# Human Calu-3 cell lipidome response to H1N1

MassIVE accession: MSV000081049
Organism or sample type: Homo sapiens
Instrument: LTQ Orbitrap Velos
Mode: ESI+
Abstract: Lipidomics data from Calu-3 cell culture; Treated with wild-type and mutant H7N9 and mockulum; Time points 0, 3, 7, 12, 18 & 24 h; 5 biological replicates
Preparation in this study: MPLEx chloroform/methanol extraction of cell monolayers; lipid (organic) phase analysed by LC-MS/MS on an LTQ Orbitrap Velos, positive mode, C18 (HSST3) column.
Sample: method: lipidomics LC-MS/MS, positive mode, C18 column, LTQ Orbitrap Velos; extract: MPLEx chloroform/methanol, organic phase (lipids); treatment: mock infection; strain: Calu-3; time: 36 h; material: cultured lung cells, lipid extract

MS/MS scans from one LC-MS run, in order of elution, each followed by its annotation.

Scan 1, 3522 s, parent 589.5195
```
93.0699 : 295 <C7H9+>,
95.0856 : 1000 <C7H11+>,
97.1012 : 489 <C7H13+>,
107.0855 : 271 <C8H11+>,
109.1012 : 555 <C8H13+>,
111.0806 : 59 <C7H11O+>,
111.1168 : 189 <C8H15+>,
121.1011 : 643 <C9H13+>,
123.1167 : 208 <C9H15+>,
135.1167 : 516 <C10H15+>,
137.1323 : 95 <C10H17+>,
139.1117 : 48 <C9H15O+>,
149.1323 : 239 <C11H17+>,
151.1480 : 63 <C11H19+>,
153.1273 : 51 <C10H17O+>,
163.1482 : 92 <C12H19+>,
251.2366 : 63 <C17H31O+>,
265.2520 : 60 <C18H33O+>
```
Ion formula C38H69O4+; adduct and structure open. Likely class: Glycerolipids. (p = 0.99)

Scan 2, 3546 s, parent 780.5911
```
91.0544 : 23,
93.0701 : 52 <C7H9+>,
95.0857 : 57 <C7H11+>,
105.0701 : 24,
107.0853 : 33,
109.1008 : 27,
119.0854 : 25,
121.1012 : 55 <C9H13+>,
133.1008 : 22,
135.1170 : 37,
146.9823 : 30,
159.1171 : 23,
294.3156 : 142 <C20H40N+>,
389.3047 : 1000 <C25H41O3+>,
392.2926 : 202 <C20H43NO4P+>
```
Ion formula C45H83NO7P+; adduct and structure open. (p = 1.00)

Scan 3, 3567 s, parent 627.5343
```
91.0542 : 175 <C7H7+>,
93.0699 : 149 <C7H9+>,
95.0855 : 377 <C7H11+>,
105.0699 : 246 <C8H9+>,
109.1013 : 256 <C8H13+>,
119.0854 : 168 <C9H11+>,
121.1011 : 212 <C9H13+>,
123.1168 : 133 <C9H15+>,
131.0855 : 193 <C10H11+>,
133.1010 : 186 <C10H13+>,
135.1168 : 139 <C10H15+>,
145.1013 : 138 <C11H13+>,
175.1479 : 138 <C13H19+>,
213.1632 : 160 <C16H21+>,
269.2257 : 223 <C20H29+>,
293.2263 : 420 <C22H29+>,
311.2364 : 903 <C22H31O+>,
627.5324 : 1000 <precursor>
```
Ion formula C41H71O4+; adduct and structure open. (p = 0.99)

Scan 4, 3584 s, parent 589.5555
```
93.0700 : 273 <C7H9+>,
95.0857 : 559 <C7H11+>,
97.0649 : 234 <C6H9O+>,
97.1013 : 288 <C7H13+>,
107.0857 : 243 <C8H11+>,
109.1012 : 396 <C8H13+>,
111.0810 : 57 <C7H11O+>,
111.1169 : 100 <C8H15+>,
121.1012 : 423 <C9H13+>,
123.1166 : 146 <C9H15+>,
135.1168 : 351 <C10H15+>,
137.1320 : 56 <C10H17+>,
149.1328 : 148 <C11H17+>,
153.1276 : 64 <C10H17O+>,
247.2425 : 61 <C18H31+>,
279.2683 : 132 <C19H35O+>,
307.2993 : 1000 <C21H39O+>,
589.5577 : 203 <precursor>
```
Ion formula C39H73O3+; adduct and structure open. (p = 0.99)

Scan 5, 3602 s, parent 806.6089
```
91.0542 : 135 <C7H7+>,
93.0699 : 140 <C7H9+>,
95.0858 : 169 <C7H11+>,
105.0698 : 132 <C8H9+>,
107.0855 : 114 <C8H11+>,
119.0855 : 275 <C9H11+>,
121.1012 : 132 <C9H13+>,
129.0546 : 143 <C6H9O3+>,
131.0854 : 123 <C10H11+>,
133.1010 : 153 <C10H13+>,
184.0727 : 565 <C5H15NO4P+>,
203.1785 : 188 <C15H23+>,
322.3465 : 113 <C22H44N+>,
348.3629 : 278 <C24H46N+>,
361.2734 : 1000 <C23H37O3+>,
387.2889 : 582 <C25H39O3+>,
415.3213 : 166 <C27H43O3+>,
446.3395 : 375 <C24H49NO4P+>
```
Ion formula C47H85NO7P+; adduct and structure open. Likely class: Glycerophospholipids. (p = 0.97)

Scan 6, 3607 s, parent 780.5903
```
91.0545 : 122 <C7H7+>,
93.0701 : 95 <C7H9+>,
95.0856 : 120 <C7H11+>,
105.0703 : 99 <C8H9+>,
119.0854 : 215 <C9H11+>,
121.1011 : 152 <C9H13+>,
129.0542 : 113 <C6H9O3+>,
133.1010 : 145 <C10H13+>,
146.9814 : 96,
164.0082 : 133,
184.0732 : 192 <C5H15NO4P+>,
203.1796 : 131 <C15H23+>,
322.3461 : 304 <C22H44N+>,
361.2730 : 1000 <C23H37O3+>,
389.3044 : 538 <C25H41O3+>,
392.2927 : 122 <C20H43NO4P+>,
420.3228 : 360 <C22H47NO4P+>,
737.5394 : 108
```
Ion formula C45H83NO7P+; adduct and structure open. Likely class: Glycerophospholipids. (p = 1.00)

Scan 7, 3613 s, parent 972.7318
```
247.2420 : 20,
252.2684 : 199 <C17H34N+>,
264.2683 : 1000 <C18H34N+>,
282.2788 : 98 <C18H36NO+>,
366.3732 : 22,
384.3833 : 44 <C24H50NO2+>,
618.6180 : 49 <C41H80NO2+>,
630.6174 : 201 <C42H80NO2+>,
632.6331 : 81 <C42H82NO2+>,
648.6275 : 61 <C42H82NO3+>
```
Likely formula C54H101NO13 ([M+H]+, ion C54H102NO13+). Likely class: Sphingolipids. (p = 0.99)

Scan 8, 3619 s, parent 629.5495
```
95.0856 : 188 <C7H11+>,
105.0699 : 106 <C8H9+>,
109.1012 : 140 <C8H13+>,
119.0855 : 138 <C9H11+>,
121.1012 : 141 <C9H13+>,
131.0855 : 215 <C10H11+>,
133.1011 : 165 <C10H13+>,
135.1166 : 123 <C10H15+>,
145.1011 : 204 <C11H13+>,
159.1167 : 191 <C12H15+>,
161.1321 : 114 <C12H17+>,
173.1323 : 188 <C13H17+>,
187.1479 : 145 <C14H19+>,
201.1635 : 259 <C15H21+>,
215.1792 : 248 <C16H23+>,
295.2416 : 163 <C22H31+>,
313.2523 : 1000 <C22H33O+>,
629.5466 : 140 <precursor>
```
Ion formula C41H73O4+; adduct and structure open. Likely class: Glycerolipids. (p = 1.00)

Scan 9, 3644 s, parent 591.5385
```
95.0857 : 147 <C7H11+>,
97.1013 : 92 <C7H13+>,
107.0857 : 12 <C8H11+>,
109.1013 : 124 <C8H13+>,
111.1169 : 51 <C8H15+>,
121.1012 : 48 <C9H13+>,
123.1169 : 67 <C9H15+>,
125.1326 : 15 <C9H17+>,
135.1168 : 57 <C10H15+>,
137.1324 : 40 <C10H17+>,
149.1324 : 31 <C11H17+>,
151.1480 : 30 <C11H19+>,
163.1479 : 12 <C12H19+>,
165.1638 : 23 <C12H21+>,
235.2420 : 21 <C17H31+>,
247.2421 : 43 <C18H31+>,
265.2524 : 108 <C18H33O+>,
591.5333 : 1000 <precursor>
```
Likely formula C38H72O5 ([M+H-H2O]+, ion C38H71O4+). Likely class: Glycerolipids. (p = 0.95)

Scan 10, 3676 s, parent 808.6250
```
93.0703 : 77 <C7H9+>,
95.0855 : 130 <C7H11+>,
107.0855 : 88 <C8H11+>,
109.1009 : 92 <C8H13+>,
121.1015 : 84 <C9H13+>,
146.9816 : 589,
184.0729 : 937 <C5H15NO4P+>,
294.3133 : 167,
363.2894 : 479 <C23H39O3+>,
391.3194 : 156 <C25H43O3+>,
392.2935 : 237,
417.3354 : 1000 <C27H45O3+>,
419.3534 : 105 <C27H47O3+>,
446.3391 : 97 <C24H49NO4P+>,
603.5245 : 129,
625.5156 : 247 <C34H74O7P+>,
749.5511 : 179,
808.6343 : 303
```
Ion formula C47H87NO7P+; adduct and structure open. Likely class: Glycerophospholipids. (p = 0.98)

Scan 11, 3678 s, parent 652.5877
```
133.0860 : 84,
184.0691 : 35,
244.1586 : 25,
266.2426 : 27,
271.7365 : 20,
271.9680 : 20,
282.2784 : 22,
283.2620 : 71 <C18H35O2+>,
297.2785 : 979 <C19H37O2+>,
311.2940 : 1000 <C20H39O2+>,
325.3080 : 62,
327.1744 : 105,
339.2910 : 36,
634.6459 : 52
```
Formula C40H74O5 ([M+NH4]+), rings plus double bonds: 4. No structure assigned.

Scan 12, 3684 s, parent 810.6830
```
184.0733 : 59,
252.2688 : 190 <C17H34N+>,
264.2686 : 1000 <C18H34N+>,
282.2792 : 91 <C18H36NO+>,
384.3839 : 28,
618.6187 : 37,
630.6183 : 136 <C42H80NO2+>,
632.6342 : 59 <C42H82NO2+>,
648.6284 : 36
```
Fragments are those of a hexosylceramide. Mass fits HexCer 18:1;O2/24:1, C48H91NO8, as [M+H]+.

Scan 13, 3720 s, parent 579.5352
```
93.0701 : 25,
95.0857 : 1000 <C7H11+>,
97.1013 : 313 <C7H13+>,
109.1013 : 641 <C8H13+>,
111.1169 : 117 <C8H15+>,
123.1169 : 297 <C9H15+>,
137.1325 : 118 <C10H17+>,
151.1481 : 44 <C11H19+>,
165.1635 : 27,
239.2365 : 47 <C16H31O+>,
579.5339 : 163 <precursor>
```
Ion formula C37H71O4+; adduct and structure open. Likely class: Glycerolipids. (p = 1.00)

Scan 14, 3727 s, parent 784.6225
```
146.9817 : 42,
184.0730 : 1000 <C5H15NO4P+>,
339.2889 : 142 <C21H39O3+>,
367.3203 : 62 <C23H43O3+>,
390.2756 : 26,
395.3514 : 160 <C25H47O3+>,
421.3663 : 34,
446.3398 : 24
```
Ion formula C45H87NO7P+; adduct and structure open. Likely class: Glycerophospholipids. (p = 0.97)

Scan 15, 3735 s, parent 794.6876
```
184.0732 : 48,
252.2687 : 117 <C17H34N+>,
264.2685 : 1000 <C18H34N+>,
282.2791 : 113 <C18H36NO+>,
368.3889 : 25,
614.6232 : 26,
616.6387 : 46 <C42H82NO+>,
632.6338 : 30
```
Likely formula C48H93NO8 ([M+H-H2O]+, ion C48H92NO7+). (p = 0.98)

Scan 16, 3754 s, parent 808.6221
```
91.0542 : 132 <C7H7+>,
95.0859 : 164 <C7H11+>,
119.0856 : 147 <C9H11+>,
120.9662 : 207,
121.1010 : 187 <C9H13+>,
146.9817 : 929,
164.0083 : 273,
184.0730 : 949 <C5H15NO4P+>,
203.1791 : 218 <C15H23+>,
350.3776 : 298 <C24H48N+>,
361.2733 : 1000 <C23H37O3+>,
389.3052 : 276 <C25H41O3+>,
448.3546 : 356 <C24H51NO4P+>,
603.5223 : 162 <C38H69NO4+•>,
625.5157 : 358 <C34H74O7P+>,
645.6141 : 112,
749.5466 : 342 <C44H78O7P+ (loss of C3H9N)>,
765.5691 : 288 <C44H80NO7P+•>
```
Ion formula C47H87NO7P+; adduct and structure open. Likely class: Glycerophospholipids. (p = 0.92)

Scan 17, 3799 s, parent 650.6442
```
95.0857 : 51 <C7H11+>,
97.1013 : 31,
109.1014 : 40 <C8H13+>,
254.2845 : 25,
266.2843 : 278 <C18H36N+>,
284.2949 : 513 <C18H38NO+>,
302.3054 : 86 <C18H40NO2+>,
349.3467 : 27,
366.3739 : 34,
614.6232 : 79 <C42H80NO+ (loss of 2 H2O)>,
632.6337 : 1000 <C42H82NO2+ (loss of H2O)>
```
Likely formula C42H83NO3 ([M+H]+, ion C42H84NO3+). Likely class: Sphingolipids. (p = 1.00)

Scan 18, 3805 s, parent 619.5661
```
93.0698 : 69 <C7H9+>,
95.0856 : 712 <C7H11+>,
97.1013 : 403 <C7H13+>,
107.0856 : 70 <C8H11+>,
109.1012 : 545 <C8H13+>,
111.1168 : 212 <C8H15+>,
121.1012 : 187 <C9H13+>,
123.1168 : 280 <C9H15+>,
125.1326 : 49 <C9H17+>,
135.1168 : 211 <C10H15+>,
137.1324 : 114 <C10H17+>,
149.1323 : 103 <C11H17+>,
151.1479 : 56 <C11H19+>,
163.1481 : 49 <C12H19+>,
261.2577 : 43 <C19H33+>,
279.2684 : 84 <C19H35O+>,
307.2992 : 59 <C21H39O+>,
619.5651 : 1000 <precursor>
```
Likely formula C40H76O5 ([M+H-H2O]+, ion C40H75O4+). (p = 0.92)

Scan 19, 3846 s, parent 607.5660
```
95.0857 : 1000 <C7H11+>,
97.1013 : 378 <C7H13+>,
99.0806 : 21,
109.1013 : 657 <C8H13+>,
111.1169 : 195 <C8H15+>,
123.1168 : 304 <C9H15+>,
125.1324 : 30,
137.1324 : 126 <C10H17+>,
151.1481 : 37,
165.1640 : 21,
249.2571 : 33,
267.2680 : 39,
495.2654 : 23,
607.5658 : 118 <precursor>
```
Ion formula C39H75O4+; adduct and structure open. Likely class: Glycerolipids. (p = 1.00)

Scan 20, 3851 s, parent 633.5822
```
93.0700 : 26 <C7H9+>,
95.0857 : 446 <C7H11+>,
97.1014 : 252 <C7H13+>,
107.0858 : 26 <C8H11+>,
109.1014 : 323 <C8H13+>,
111.1170 : 129 <C8H15+>,
121.1013 : 82 <C9H13+>,
123.1170 : 185 <C9H15+>,
125.1327 : 40 <C9H17+>,
135.1169 : 85 <C10H15+>,
137.1326 : 94 <C10H17+>,
149.1326 : 53 <C11H17+>,
151.1481 : 37 <C11H19+>,
239.2367 : 86 <C16H31O+>,
293.2838 : 62 <C20H37O+>,
303.3048 : 41 <C22H39+>,
321.3152 : 147 <C22H41O+>,
633.5812 : 1000 <precursor>
```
Tentative composition C41H77O4+. (p = 0.81)

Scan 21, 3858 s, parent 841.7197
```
184.0729 : 962 <C5H15NO4P+>,
306.0214 : 54,
462.4712 : 73,
473.3257 : 60,
489.4423 : 65,
525.3519 : 55,
528.4839 : 59,
536.5465 : 62,
537.9417 : 98,
643.5918 : 59 <C38H80N2O3P+>,
652.6480 : 64,
717.7919 : 137,
781.5146 : 111,
782.6521 : 1000,
805.8342 : 67,
822.8417 : 97,
823.7213 : 304,
832.2471 : 216
```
Lipid: SM 44:2;O2 (C49H97N2O6P, [M+H]+).

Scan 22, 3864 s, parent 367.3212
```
93.0700 : 36 <C7H9+>,
95.0856 : 194 <C7H11+>,
97.0648 : 25 <C6H9O+>,
97.1013 : 169 <C7H13+>,
107.0856 : 50 <C8H11+>,
109.1012 : 145 <C8H13+>,
111.0805 : 24 <C7H11O+>,
111.1168 : 67 <C8H15+>,
121.1011 : 98 <C9H13+>,
123.1167 : 63 <C9H15+>,
135.1167 : 106 <C10H15+>,
139.1118 : 29 <C9H15O+>,
149.1324 : 62 <C11H17+>,
163.1480 : 32 <C12H19+>,
275.2735 : 43 <C20H35+ (loss of C3H8O3)>,
293.2836 : 63 <C20H37O+ (loss of C3H6O2)>,
311.0829 : 61,
367.3204 : 1000 <precursor>
```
[M+H-H2O]+ of MG 20:1, C23H44O4. (p = 0.96)

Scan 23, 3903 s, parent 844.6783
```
184.0741 : 1000 <C5H15NO4P+>,
185.1109 : 46,
505.2075 : 28,
524.5336 : 28,
546.4216 : 27,
593.4755 : 25,
647.4382 : 24,
659.7582 : 206,
687.8728 : 30,
701.8442 : 24,
707.6547 : 26,
714.6486 : 28,
760.7166 : 26,
764.2922 : 23,
785.8124 : 93,
786.9178 : 108,
817.6349 : 26,
826.6414 : 72
```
PC 40:1, C48H94NO8P, [M+H]+; phosphatidylcholine by its class-specific fragments. Sum composition; the individual chains are not resolved.

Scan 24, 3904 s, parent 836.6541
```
91.0544 : 130 <C7H7+>,
95.0853 : 145 <C7H11+>,
119.0850 : 167 <C9H11+>,
121.1014 : 96 <C9H13+>,
129.0550 : 108 <C6H9O3+>,
133.1005 : 117 <C10H13+>,
146.9816 : 404,
164.0079 : 185,
184.0729 : 930 <C5H15NO4P+>,
203.1795 : 195 <C15H23+>,
361.2733 : 1000 <C23H37O3+>,
363.2886 : 111 <C23H39O3+>,
378.4090 : 312 <C26H52N+>,
476.3866 : 405 <C26H55NO4P+>,
653.6064 : 451,
673.6508 : 137 <C45H85O3+>,
777.5828 : 268,
793.6001 : 138 <C46H84NO7P+•>
```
Ion formula C49H91NO7P+; adduct and structure open. (p = 0.98)

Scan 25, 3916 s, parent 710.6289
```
95.0856 : 238 <C7H11+>,
97.1013 : 100 <C7H13+>,
109.1013 : 263 <C8H13+>,
111.1168 : 82 <C8H15+>,
121.1011 : 94 <C9H13+>,
123.1168 : 110 <C9H15+>,
127.1117 : 307 <C8H15O+>,
135.1167 : 86 <C10H15+>,
211.2053 : 119 <C14H27O+>,
237.2208 : 103 <C16H29O+>,
265.2521 : 127 <C18H33O+>,
411.3467 : 852 <C25H47O4+>,
437.3619 : 475 <C27H49O4+>,
439.3779 : 505 <C27H51O4+>,
465.3936 : 712 <C29H53O4+>,
493.4246 : 71 <C31H57O4+>,
521.4550 : 132 <C33H61O4+>,
549.4873 : 1000 <C35H65O4+>
```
Level 3: TG 40:1 | C43H80O6 | [M+NH4]+.

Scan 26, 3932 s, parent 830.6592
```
124.9996 : 22,
184.0729 : 1000 <C5H15NO4P+>,
185.0766 : 157,
186.0770 : 42,
689.6427 : 154 <C45H85O4+>
```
Ion formula C47H93NO8P+; adduct and structure open. Likely class: Glycerophospholipids. (p = 0.97)

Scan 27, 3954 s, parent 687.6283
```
93.0700 : 53 <C7H9+>,
95.0857 : 481 <C7H11+>,
97.1013 : 293 <C7H13+>,
107.0857 : 55 <C8H11+>,
109.1013 : 346 <C8H13+>,
111.1169 : 153 <C8H15+>,
121.1012 : 189 <C9H13+>,
123.1169 : 183 <C9H15+>,
135.1168 : 180 <C10H15+>,
137.1325 : 68 <C10H17+>,
149.1324 : 110 <C11H17+>,
163.1481 : 46 <C12H19+>,
247.2419 : 64 <C18H31+>,
265.2523 : 128 <C18H33O+>,
331.3358 : 52 <C24H43+>,
349.3463 : 159 <C24H45O+>,
375.3619 : 52 <C26H47O+>,
687.6276 : 1000 <precursor>
```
Tentative composition C45H83O4+.

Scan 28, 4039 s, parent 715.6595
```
93.0699 : 56 <C7H9+>,
95.0856 : 408 <C7H11+>,
97.1012 : 319 <C7H13+>,
107.0855 : 60 <C8H11+>,
109.1012 : 308 <C8H13+>,
111.1168 : 154 <C8H15+>,
121.1011 : 176 <C9H13+>,
123.1167 : 150 <C9H15+>,
135.1167 : 182 <C10H15+>,
137.1324 : 66 <C10H17+>,
149.1323 : 105 <C11H17+>,
151.1480 : 52 <C11H19+>,
163.1477 : 51 <C12H19+>,
247.2415 : 72 <C18H31+>,
265.2521 : 156 <C18H33O+>,
359.3665 : 75 <C26H47+>,
377.3773 : 206 <C26H49O+>,
715.6591 : 1000 <precursor>
```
Likely formula C47H88O5 ([M+H-H2O]+, ion C47H87O4+). Likely class: Glycerolipids. (p = 0.93)

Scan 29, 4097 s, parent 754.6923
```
95.0857 : 252 <C7H11+>,
97.1013 : 78 <C7H13+>,
109.1013 : 221 <C8H13+>,
111.1169 : 67 <C8H15+>,
123.1170 : 130 <C9H15+>,
137.1326 : 64 <C10H17+>,
183.1746 : 48 <C12H23O+>,
211.2053 : 122 <C14H27O+>,
225.2213 : 53 <C15H29O+>,
239.2365 : 67 <C16H31O+>,
467.4092 : 108 <C29H55O4+>,
481.4252 : 645 <C30H57O4+>,
495.4407 : 669 <C31H59O4+>,
509.4562 : 1000 <C32H61O4+>,
523.4721 : 296 <C33H63O4+>,
537.4874 : 265 <C34H65O4+>,
551.5021 : 83 <C35H67O4+>,
565.5192 : 41 <C36H69O4+>
```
triacylglycerol; TG 43:0; C46H88O6; [M+NH4]+.
